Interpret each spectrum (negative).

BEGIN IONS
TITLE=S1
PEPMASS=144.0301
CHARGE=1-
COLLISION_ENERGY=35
50.918 7
57.034 9 C3H5O- loss of C2HNO3
61.988 18
72.009 38 C2H2NO2- loss of C3H4O2
84.965 8
100.004 100 C3H2NO3- loss of C2H4O
137.865 8
END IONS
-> The ion is C5H6NO4-. (p = 0.94). Eluted at 2.7 min.

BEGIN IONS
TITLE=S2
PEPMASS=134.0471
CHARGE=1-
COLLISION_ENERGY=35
55.924 8
65.014 16 C3HN2- loss of C2H3N3
92.025 29 C4H2N3- loss of CH2N2
99.922 8
99.925 42
107.036 48 C4H3N4- loss of HCN
134.047 100 precursor
END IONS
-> The ion is C5H4N5-. Possibly formed in the source. (p = 1.00). Eluted at 2.8 min.

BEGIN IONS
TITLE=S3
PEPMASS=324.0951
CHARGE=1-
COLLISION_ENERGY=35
80.916 15
88.040 6 C3H6NO2-
108.020 11 C4H2N3O-
126.030 4 C4H4N3O2- loss of C8H10N2O4
133.015 35
134.036 5 C6H4N3O- loss of C6H10N2O5
150.042 100 C5H4N5O- loss of C7H10O5
151.026 6 C5H3N4O2- loss of C7H11NO4
164.057 18 C6H6N5O- loss of C6H8O5
192.052 24 C7H6N5O2- loss of C5H8O4
204.052 5 C8H6N5O2- loss of C4H8O4
282.084 11 C10H12N5O5- loss of C2H2O
286.177 13
324.096 8 precursor
END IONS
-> C12H14N5O6-; most likely C12H15N5O6 as [M-H]-. No structure assigned. Likely class: Purine nucleosides. (p = 0.97). Eluted at 2.8 min.
Chance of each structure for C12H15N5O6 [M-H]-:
  CC(=O)NC1=NC(=O)C2N=CN(C3OC(CO)C(O)C3O)C2=N1 (0.24)
  CC(=O)OCC1OC(n2cnc3c(=O)[nH]c(N)nc32)C(O)C1O (0.04)
  something else (0.72)

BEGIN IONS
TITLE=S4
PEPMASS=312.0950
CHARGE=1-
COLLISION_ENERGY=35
89.024 47 C3H5O3-
134.047 100 C5H4N5- loss of C6H10O6
274.093 79
END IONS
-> The ion is C11H14N5O6-. (p = 0.97). Eluted at 2.8 min.

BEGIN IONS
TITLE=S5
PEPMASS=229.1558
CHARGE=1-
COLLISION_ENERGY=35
51.901 6
111.020 75 C4H3N2O2- loss of C7H18O
115.087 6 C5H11N2O- loss of C6H10O2
116.071 33 C5H10NO2- loss of C6H11NO
130.087 30 C6H12NO2- loss of C5H9NO
155.009 9
185.165 58 C10H21N2O- loss of CO2
221.004 6
229.155 100 precursor
END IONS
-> C11H21N2O3-; most likely C11H22N2O3 as [M-H]-. No structure assigned. Likely class: Carboxylic acids and derivatives. (p = 0.99). Eluted at 2.7 min.
Chance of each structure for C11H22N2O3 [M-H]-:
  Valylleucine, CC(C)CC(NC(=O)C(N)C(C)C)C(=O)O (0.15)
  ValylIsoleucine, CCC(C)C(NC(=O)C(N)C(C)C)C(=O)O (0.09)
  something else (0.76)

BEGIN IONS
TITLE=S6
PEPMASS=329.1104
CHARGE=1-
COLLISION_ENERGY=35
61.988 15
82.030 5 C4H4NO-
84.951 13
109.040 6 C5H5N2O-
191.057 100 C8H7N4O2- loss of C4H10O5
329.110 4 precursor
END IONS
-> The ion is best explained as C12H17N4O7-. Eluted at 2.7 min.

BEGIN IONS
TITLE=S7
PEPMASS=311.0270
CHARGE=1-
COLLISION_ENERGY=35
89.024 7
111.020 100 C4H3N2O2-
155.009 28 C5H3N2O4- loss of C5H4N2O4
274.093 6
275.096 7
END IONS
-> The ion is C10H7N4O8-. (p = 0.92). Eluted at 2.7 min.

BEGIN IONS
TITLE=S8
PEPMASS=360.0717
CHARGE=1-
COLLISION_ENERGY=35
111.020 14 C4H3N2O2-
116.928 12
133.015 20
150.042 100 C5H4N5O-
155.009 7 C5H3N2O4-
164.057 11 C6H6N5O- loss of C6H9ClO5
192.052 22 C7H6N5O2- loss of C5H9ClO4
204.052 6 C8H6N5O2- loss of C4H9ClO4
282.084 18 C10H12N5O5- loss of C2H3ClO
324.095 49 C12H14N5O6- loss of HCl
END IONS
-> C12H15ClN5O6-; most likely C12H15N5O6 as [M+Cl]-. No structure assigned. Likely class: Purine nucleosides. (p = 0.97). Eluted at 2.7 min.
Chance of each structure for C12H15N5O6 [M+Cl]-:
  CC(=O)OCC1OC(n2cnc3c(=O)[nH]c(N)nc32)C(O)C1O (0.18)
  CC(=O)Nc1nc2c(ncn2C2OC(CO)C(O)C2O)c(=O)[nH]1 (0.06)
  something else (0.76)

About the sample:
Organism: Vibrio cholerae
Mass spectrometer: Thermo Fusion Orbitrap
Sample: material: bacterial cells; strain: N16961 background; method: hilic neg; sample source: Bacterial origin; factor: mutanat
Data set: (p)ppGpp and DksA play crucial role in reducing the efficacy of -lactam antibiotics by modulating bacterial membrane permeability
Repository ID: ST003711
